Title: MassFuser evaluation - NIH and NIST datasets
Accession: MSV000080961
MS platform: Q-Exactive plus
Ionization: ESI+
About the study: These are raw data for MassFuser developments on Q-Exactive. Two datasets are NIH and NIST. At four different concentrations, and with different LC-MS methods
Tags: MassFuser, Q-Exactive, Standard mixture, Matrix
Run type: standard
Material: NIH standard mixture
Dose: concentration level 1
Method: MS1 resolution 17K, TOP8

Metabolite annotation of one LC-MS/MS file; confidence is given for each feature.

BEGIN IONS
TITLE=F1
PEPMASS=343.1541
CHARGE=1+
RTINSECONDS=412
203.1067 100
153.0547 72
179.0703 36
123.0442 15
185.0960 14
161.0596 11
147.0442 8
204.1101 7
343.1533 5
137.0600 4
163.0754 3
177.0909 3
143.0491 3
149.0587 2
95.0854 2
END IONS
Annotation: The ion is C20H23O5+.
Assigned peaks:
- 343.1533: precursor
- 203.1067: C13H15O2+
- 185.0960: C13H13O+
- 179.0703: C10H11O3+
- 161.0596: C10H9O2+
- 153.0547: C8H9O3+
- 147.0442: C9H7O2+
- 123.0442: C7H7O2+

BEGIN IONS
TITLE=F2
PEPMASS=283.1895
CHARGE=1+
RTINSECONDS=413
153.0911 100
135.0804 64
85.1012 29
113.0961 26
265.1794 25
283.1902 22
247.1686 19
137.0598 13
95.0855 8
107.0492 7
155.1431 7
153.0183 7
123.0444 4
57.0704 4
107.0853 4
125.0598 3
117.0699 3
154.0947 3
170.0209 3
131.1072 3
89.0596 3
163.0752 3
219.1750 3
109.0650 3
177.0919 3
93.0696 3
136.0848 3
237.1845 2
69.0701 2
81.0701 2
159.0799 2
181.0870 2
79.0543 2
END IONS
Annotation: [M+H]+, C16H26O4, C1CC(O)C2=C(CCC(C(O)CCCCCC)O2)C1=O, 8-hydroxy-2-[(1S)-1-hydroxyheptyl]-2,3,4,6,7,8-hexahydrochromen-5-one [level 2].
Assigned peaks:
- 283.1902: precursor
- 265.1794: C16H25O3+ loss of H2O
- 247.1686: C16H23O2+ loss of 2 H2O
- 237.1845: C15H25O2+ loss of CH2O2
- 219.1750: C15H23O+ loss of CH2O2 + H2O
- 155.1431: C10H19O+
- 153.0911: C9H13O2+
- 137.0598: C8H9O2+
- 135.0804: C9H11O+
- 131.1072: C7H15O2+
- 125.0598: C7H9O2+
- 123.0444: C7H7O2+
- 113.0961: C7H13O+
- 107.0853: C8H11+
- 107.0492: C7H7O+
- 95.0855: C7H11+
- 85.1012: C6H13+ from *CCCCCC
- 79.0543: C6H7+
- 57.0704: C4H9+ from *CCCC

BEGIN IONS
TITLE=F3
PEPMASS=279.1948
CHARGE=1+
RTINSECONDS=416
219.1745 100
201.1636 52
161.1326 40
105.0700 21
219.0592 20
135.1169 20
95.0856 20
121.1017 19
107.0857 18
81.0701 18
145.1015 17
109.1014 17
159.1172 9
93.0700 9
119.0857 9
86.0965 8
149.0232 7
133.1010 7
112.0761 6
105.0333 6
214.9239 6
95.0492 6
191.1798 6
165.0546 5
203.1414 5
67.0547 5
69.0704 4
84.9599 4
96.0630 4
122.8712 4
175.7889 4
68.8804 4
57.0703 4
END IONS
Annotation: The ion is C17H27O3+.
Assigned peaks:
- 219.1745: C15H23O+ loss of C2H4O2
- 201.1636: C15H21+ loss of C2H6O3
- 191.1798: C14H23+ loss of C3H4O3
- 165.0546: C9H9O3+
- 161.1326: C12H17+
- 159.1172: C12H15+
- 145.1015: C11H13+
- 135.1169: C10H15+
- 133.1010: C10H13+
- 121.1017: C9H13+
- 119.0857: C9H11+
- 109.1014: C8H13+
- 107.0857: C8H11+
- 105.0700: C8H9+
- 105.0333: C7H5O+
- 95.0856: C7H11+
- 95.0492: C6H7O+
- 93.0700: C7H9+
- 81.0701: C6H9+
- 69.0704: C5H9+
- 67.0547: C5H7+

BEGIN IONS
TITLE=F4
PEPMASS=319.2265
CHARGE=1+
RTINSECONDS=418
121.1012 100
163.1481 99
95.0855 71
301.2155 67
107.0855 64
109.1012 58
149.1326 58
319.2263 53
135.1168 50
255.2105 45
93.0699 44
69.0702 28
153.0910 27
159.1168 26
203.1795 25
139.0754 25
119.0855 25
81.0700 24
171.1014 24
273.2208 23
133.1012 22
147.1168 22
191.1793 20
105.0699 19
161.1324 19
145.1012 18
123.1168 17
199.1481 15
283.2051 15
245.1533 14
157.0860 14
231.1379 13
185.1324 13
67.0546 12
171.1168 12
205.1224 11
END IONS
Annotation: The ion is C20H31O3+.
Assigned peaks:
- 319.2263: precursor
- 301.2155: C20H29O2+ loss of H2O
- 283.2051: C20H27O+ loss of 2 H2O
- 273.2208: C19H29O+ loss of CH2O2
- 255.2105: C19H27+ loss of CH2O2 + H2O
- 245.1533: C16H21O2+ loss of C4H10O
- 231.1379: C15H19O2+ loss of C5H12O
- 205.1224: C13H17O2+
- 203.1795: C15H23+
- 199.1481: C15H19+
- 191.1793: C14H23+
- 185.1324: C14H17+
- 171.1168: C13H15+
- 171.1014: C9H15O3+
- 163.1481: C12H19+
- 161.1324: C12H17+
- 159.1168: C12H15+
- 157.0860: C8H13O3+
- 153.0910: C9H13O2+
- 149.1326: C11H17+
- 147.1168: C11H15+
- 145.1012: C11H13+
- 139.0754: C8H11O2+
- 135.1168: C10H15+
- 133.1012: C10H13+
- 123.1168: C9H15+
- 121.1012: C9H13+
- 119.0855: C9H11+
- 109.1012: C8H13+
- 107.0855: C8H11+
- 105.0699: C8H9+
- 95.0855: C7H11+
- 93.0699: C7H9+
- 81.0700: C6H9+
- 69.0702: C5H9+
- 67.0546: C5H7+

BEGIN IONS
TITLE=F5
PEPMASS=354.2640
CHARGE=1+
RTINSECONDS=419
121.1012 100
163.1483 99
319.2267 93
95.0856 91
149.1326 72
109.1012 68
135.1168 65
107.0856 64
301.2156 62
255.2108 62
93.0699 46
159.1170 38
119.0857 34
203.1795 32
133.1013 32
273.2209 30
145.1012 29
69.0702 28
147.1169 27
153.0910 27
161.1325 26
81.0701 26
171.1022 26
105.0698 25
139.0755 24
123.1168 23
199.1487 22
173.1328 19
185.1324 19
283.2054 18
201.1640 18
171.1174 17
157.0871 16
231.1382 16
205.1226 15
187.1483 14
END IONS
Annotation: Ion C20H36NO4+, likely [M+NH4]+ of C20H32O4; structure open.
Assigned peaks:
- 319.2267: C20H31O3+ loss of H2O + NH3
- 301.2156: C20H29O2+ loss of 2 H2O + NH3
- 283.2054: C20H27O+ loss of H9NO3
- 273.2209: C19H29O+ loss of CH7NO3
- 255.2108: C19H27+ loss of CH9NO4
- 203.1795: C15H23+
- 187.1483: C14H19+
- 185.1324: C14H17+
- 173.1328: C13H17+
- 171.1174: C13H15+
- 171.1022: C9H15O3+
- 163.1483: C12H19+
- 161.1325: C12H17+
- 159.1170: C12H15+
- 153.0910: C9H13O2+
- 149.1326: C11H17+
- 147.1169: C11H15+
- 145.1012: C11H13+
- 139.0755: C8H11O2+
- 135.1168: C10H15+
- 133.1013: C10H13+
- 123.1168: C9H15+
- 121.1012: C9H13+
- 119.0857: C9H11+
- 109.1012: C8H13+
- 107.0856: C8H11+
- 105.0698: C8H9+
- 95.0856: C7H11+
- 93.0699: C7H9+
- 81.0701: C6H9+
- 69.0702: C5H9+

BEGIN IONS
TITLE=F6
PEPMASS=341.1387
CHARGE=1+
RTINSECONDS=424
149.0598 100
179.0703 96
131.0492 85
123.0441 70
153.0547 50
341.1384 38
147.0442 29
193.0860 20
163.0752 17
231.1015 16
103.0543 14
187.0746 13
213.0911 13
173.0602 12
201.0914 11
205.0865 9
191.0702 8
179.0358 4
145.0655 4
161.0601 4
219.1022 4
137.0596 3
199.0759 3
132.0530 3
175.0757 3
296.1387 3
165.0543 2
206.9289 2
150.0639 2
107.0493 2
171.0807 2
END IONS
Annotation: The ion is C20H21O5+.
Assigned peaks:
- 341.1384: precursor
- 231.1015: C14H15O3+
- 213.0911: C14H13O2+
- 205.0865: C12H13O3+
- 201.0914: C13H13O2+
- 193.0860: C11H13O3+
- 191.0702: C11H11O3+
- 187.0746: C12H11O2+
- 179.0703: C10H11O3+
- 173.0602: C11H9O2+
- 163.0752: C10H11O2+
- 153.0547: C8H9O3+
- 149.0598: C9H9O2+
- 147.0442: C9H7O2+
- 145.0655: C10H9O+
- 131.0492: C9H7O+
- 123.0441: C7H7O2+
- 103.0543: C8H7+

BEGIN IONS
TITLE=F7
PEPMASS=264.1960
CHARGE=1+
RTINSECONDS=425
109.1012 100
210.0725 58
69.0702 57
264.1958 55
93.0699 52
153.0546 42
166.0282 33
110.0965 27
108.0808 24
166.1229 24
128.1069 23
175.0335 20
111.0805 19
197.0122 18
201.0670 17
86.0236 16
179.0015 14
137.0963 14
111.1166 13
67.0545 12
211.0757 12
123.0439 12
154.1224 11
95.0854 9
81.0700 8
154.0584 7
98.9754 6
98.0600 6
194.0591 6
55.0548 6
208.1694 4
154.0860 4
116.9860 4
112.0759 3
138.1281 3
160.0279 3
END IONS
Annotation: The ion is C16H26NO2+.
Assigned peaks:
- 264.1958: precursor
- 166.1229: C10H16NO+ loss of C6H10O
- 154.1224: C9H16NO+
- 137.0963: C9H13O+
- 128.1069: C7H14NO+
- 123.0439: C7H7O2+
- 111.1166: C8H15+
- 111.0805: C7H11O+
- 110.0965: C7H12N+
- 109.1012: C8H13+
- 108.0808: C7H10N+
- 98.0600: C5H8NO+
- 95.0854: C7H11+
- 93.0699: C7H9+
- 86.0236: C3H4NO2+
- 81.0700: C6H9+
- 69.0702: C5H9+
- 67.0545: C5H7+
- 55.0548: C4H7+

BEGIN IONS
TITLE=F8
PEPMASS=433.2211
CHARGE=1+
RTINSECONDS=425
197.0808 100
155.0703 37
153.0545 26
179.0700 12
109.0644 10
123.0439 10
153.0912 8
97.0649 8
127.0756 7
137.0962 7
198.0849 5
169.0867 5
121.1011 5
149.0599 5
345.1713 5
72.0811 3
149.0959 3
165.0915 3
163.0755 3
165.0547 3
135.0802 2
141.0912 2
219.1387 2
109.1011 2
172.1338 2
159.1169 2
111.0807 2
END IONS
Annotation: Ion C24H33O7+, likely [M+H]+ of C24H32O7; structure open.
Possible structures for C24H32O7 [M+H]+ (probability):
- Verrucosidinol A, COc1c(C)c(C(C)(O)C=C(C)C(=O)C(C)=CC2(C)OC(C)C3(C)OC23)oc(=O)c1C: 44%
- other: 56%
Assigned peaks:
- 345.1713: C20H25O5+ loss of C4H8O2
- 197.0808: C10H13O4+
- 179.0700: C10H11O3+
- 169.0867: C9H13O3+
- 155.0703: C8H11O3+
- 153.0912: C9H13O2+
- 153.0545: C8H9O3+
- 149.0599: C9H9O2+
- 137.0962: C9H13O+
- 127.0756: C7H11O2+
- 123.0439: C7H7O2+
- 121.1011: C9H13+
- 109.0644: C7H9O+
- 97.0649: C6H9O+

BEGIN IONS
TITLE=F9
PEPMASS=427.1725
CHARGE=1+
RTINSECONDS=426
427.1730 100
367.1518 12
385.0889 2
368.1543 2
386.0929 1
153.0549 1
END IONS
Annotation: Ion C22H28NaO7+, likely [M+Na]+ of C22H28O7; structure open.
Assigned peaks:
- 427.1730: precursor
- 367.1518: C20H24NaO5+ loss of C2H4O2
- 153.0549: C8H9O3+

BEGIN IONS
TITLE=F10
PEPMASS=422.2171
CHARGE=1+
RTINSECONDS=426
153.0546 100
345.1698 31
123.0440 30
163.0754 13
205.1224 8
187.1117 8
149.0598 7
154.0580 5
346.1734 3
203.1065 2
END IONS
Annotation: Neutral formula C22H28O7 ([M+NH4]+); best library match [1-(3,4-dihydroxy-5-methoxyphenyl)-7-(3,4-dihydroxyphenyl)heptan-3-yl] acetate, SMILES c1(OC)cc(CCC(CCCCc2ccc(O)c(O)c2)OC(C)=O)cc(O)c1O.
Assigned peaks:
- 345.1698: C20H25O5+ from *C(CCCCc1ccc(O)c(O)c1)CCc1cc(O)c(O)c(OC)c1
- 205.1224: C13H17O2+
- 203.1065: C13H15O2+
- 187.1117: C13H15O+
- 163.0754: C10H11O2+
- 153.0546: C8H9O3+ from *Cc1cc(O)c(O)c(OC)c1
- 149.0598: C9H9O2+
- 123.0440: C7H7O2+ from *Cc1ccc(O)c(O)c1

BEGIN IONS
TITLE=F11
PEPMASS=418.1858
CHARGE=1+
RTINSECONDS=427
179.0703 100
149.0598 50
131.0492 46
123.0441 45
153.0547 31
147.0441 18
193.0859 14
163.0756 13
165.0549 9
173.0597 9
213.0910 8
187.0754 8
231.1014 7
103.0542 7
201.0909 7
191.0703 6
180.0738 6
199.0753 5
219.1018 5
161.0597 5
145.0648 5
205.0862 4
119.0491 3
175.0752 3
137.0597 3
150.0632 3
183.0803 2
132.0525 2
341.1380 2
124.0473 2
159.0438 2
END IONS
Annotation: Ion C22H28NO7+, likely [M+NH4]+ of C22H24O7; structure open.
Assigned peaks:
- 231.1014: C14H15O3+
- 219.1018: C13H15O3+
- 213.0910: C14H13O2+
- 205.0862: C12H13O3+
- 201.0909: C13H13O2+
- 199.0753: C13H11O2+
- 193.0859: C11H13O3+
- 191.0703: C11H11O3+
- 187.0754: C12H11O2+
- 179.0703: C10H11O3+
- 173.0597: C11H9O2+
- 165.0549: C9H9O3+
- 163.0756: C10H11O2+
- 161.0597: C10H9O2+
- 153.0547: C8H9O3+
- 149.0598: C9H9O2+
- 147.0441: C9H7O2+
- 145.0648: C10H9O+
- 131.0492: C9H7O+
- 123.0441: C7H7O2+
- 103.0542: C8H7+

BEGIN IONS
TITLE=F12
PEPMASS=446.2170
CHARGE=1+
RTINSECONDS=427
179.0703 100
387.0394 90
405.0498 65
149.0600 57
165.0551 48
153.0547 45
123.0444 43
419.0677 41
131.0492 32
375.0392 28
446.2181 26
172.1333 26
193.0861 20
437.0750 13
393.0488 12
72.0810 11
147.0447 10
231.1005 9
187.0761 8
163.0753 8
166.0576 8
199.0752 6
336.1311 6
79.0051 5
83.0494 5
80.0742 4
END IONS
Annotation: The ion is C24H32NO7+. Another ion of the same compound would help confirm this.
Assigned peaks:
- 446.2181: precursor
- 199.0752: C13H11O2+
- 193.0861: C11H13O3+
- 187.0761: C12H11O2+
- 179.0703: C10H11O3+
- 172.1333: C9H18NO2+
- 165.0551: C9H9O3+
- 163.0753: C10H11O2+
- 153.0547: C8H9O3+
- 149.0600: C9H9O2+
- 147.0447: C9H7O2+
- 131.0492: C9H7O+
- 123.0444: C7H7O2+
- 83.0494: C5H7O+
- 72.0810: C4H10N+

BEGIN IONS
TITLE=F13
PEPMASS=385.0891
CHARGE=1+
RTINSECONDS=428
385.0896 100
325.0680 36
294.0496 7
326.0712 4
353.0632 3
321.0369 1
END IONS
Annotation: C18H18O8, seen as [M+Na]+. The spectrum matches methyl asterrate, COC(=O)c1cc(O)cc(OC)c1Oc1cc(C)cc(O)c1C(=O)OC (MSI level 2).
Assigned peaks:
- 385.0896: precursor
- 353.0632: C17H14NaO7+ loss of CH4O
- 325.0680: C16H14NaO6+ loss of C2H4O2
- 294.0496: C15H11NaO5+•

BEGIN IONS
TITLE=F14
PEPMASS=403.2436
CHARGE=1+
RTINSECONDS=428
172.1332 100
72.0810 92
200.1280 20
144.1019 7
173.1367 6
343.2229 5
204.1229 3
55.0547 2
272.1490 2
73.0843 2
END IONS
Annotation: Ion C19H35N2O7+, likely [M+H]+ of C19H34N2O7; structure open. Class: Peptidomimetics.
Assigned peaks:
- 343.2229: C17H31N2O5+ loss of C2H4O2
- 200.1280: C10H18NO3+
- 172.1332: C9H18NO2+
- 144.1019: C7H14NO2+
- 72.0810: C4H10N+

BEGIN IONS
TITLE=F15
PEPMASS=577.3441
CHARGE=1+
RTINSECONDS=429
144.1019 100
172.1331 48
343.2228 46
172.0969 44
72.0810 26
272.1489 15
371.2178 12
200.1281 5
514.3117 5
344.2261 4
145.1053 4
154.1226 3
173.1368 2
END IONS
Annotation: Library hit: CC(O)C(=O)NC(C(=O)OC(C(=O)NC(C(=O)OC(C)C(=O)NC(C(=O)O)C(C)C)C(C)C)C(C)C)C(C)C; C26H45N3O10; [M+NH4]+.
Assigned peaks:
- 514.3117: C25H44N3O8+ loss of CH5NO2
- 371.2178: C18H31N2O6+
- 343.2228: C17H31N2O5+ from *C(NC(=O)C(OC(=O)C(NC(=O)C(C)O)C(C)C)C(C)C)C(C)C
- 272.1489: C13H22NO5+
- 200.1281: C10H18NO3+
- 172.1331: C9H18NO2+
- 172.0969: C8H14NO3+
- 154.1226: C9H16NO+
- 144.1019: C7H14NO2+ from *C(NC(=O)C(C)O)C(C)C
- 72.0810: C4H10N+ valine immonium

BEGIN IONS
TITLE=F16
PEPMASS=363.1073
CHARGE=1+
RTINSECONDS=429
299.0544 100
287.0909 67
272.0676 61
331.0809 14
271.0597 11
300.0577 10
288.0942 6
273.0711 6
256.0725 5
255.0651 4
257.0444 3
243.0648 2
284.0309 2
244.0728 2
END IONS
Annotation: Putatively methyl asterrate (C18H18O8, [M+H]+): COC(=O)c1cc(O)cc(OC)c1Oc1cc(C)cc(O)c1C(=O)OC.
Assigned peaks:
- 331.0809: C17H15O7+ loss of CH4O
- 299.0544: C16H11O6+ loss of C2H8O2
- 287.0909: C16H15O5+ loss of C2H4O3
- 272.0676: C15H12O5+•
- 271.0597: C15H11O5+ loss of C3H8O3
- 257.0444: C14H9O5+
- 255.0651: C15H11O4+
- 243.0648: C14H11O4+

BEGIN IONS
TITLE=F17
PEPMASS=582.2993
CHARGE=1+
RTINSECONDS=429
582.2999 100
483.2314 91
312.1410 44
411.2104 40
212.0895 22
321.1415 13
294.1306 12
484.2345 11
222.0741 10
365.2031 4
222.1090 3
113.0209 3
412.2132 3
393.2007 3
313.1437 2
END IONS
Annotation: [M+Na]+ of C26H45N3O10; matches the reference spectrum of CC(O)C(=O)NC(C(=O)OC(C(=O)NC(C(=O)OC(C)C(=O)NC(C(=O)O)C(C)C)C(C)C)C(C)C)C(C)C.
Assigned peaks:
- 582.2999: precursor
- 483.2314: C21H36N2NaO9+ loss of C5H9NO
- 411.2104: C18H32N2NaO7+
- 365.2031: C17H30N2NaO5+
- 321.1415: C14H22N2NaO5+
- 222.1090: C7H16N3O5+
- 222.0741: C9H13NNaO4+
- 212.0895: C8H15NNaO4+
- 113.0209: C3H6NaO3+

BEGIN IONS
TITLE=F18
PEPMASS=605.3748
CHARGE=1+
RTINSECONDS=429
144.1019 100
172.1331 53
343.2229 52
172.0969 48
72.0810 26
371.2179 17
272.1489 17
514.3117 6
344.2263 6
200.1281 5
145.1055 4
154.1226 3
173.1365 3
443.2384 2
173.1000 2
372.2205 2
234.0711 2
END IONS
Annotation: Ion C28H53N4O10+, likely [M+NH4]+ of C28H49N3O10; structure open.
Possible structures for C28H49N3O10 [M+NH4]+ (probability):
- CCOC(=O)C(NC(=O)C(C)OC(=O)C(NC(=O)C(OC(=O)C(NC(=O)C(C)O)C(C)C)C(C)C)C(C)C)C(C)C (in silico): 18%
- CC(O)C(=O)NC(C(=O)OC(C(=O)NC(C(=O)OC(C(=O)NC(C(=O)O)C(C)C)C(C)C)C(C)C)C(C)C)C(C)C (in silico): 3%
- other: 79%
Assigned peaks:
- 514.3117: C25H44N3O8+ loss of C3H9NO2
- 371.2179: C18H31N2O6+
- 343.2229: C17H31N2O5+
- 272.1489: C13H22NO5+
- 200.1281: C10H18NO3+
- 172.1331: C9H18NO2+
- 172.0969: C8H14NO3+
- 144.1019: C7H14NO2+
- 72.0810: C4H10N+
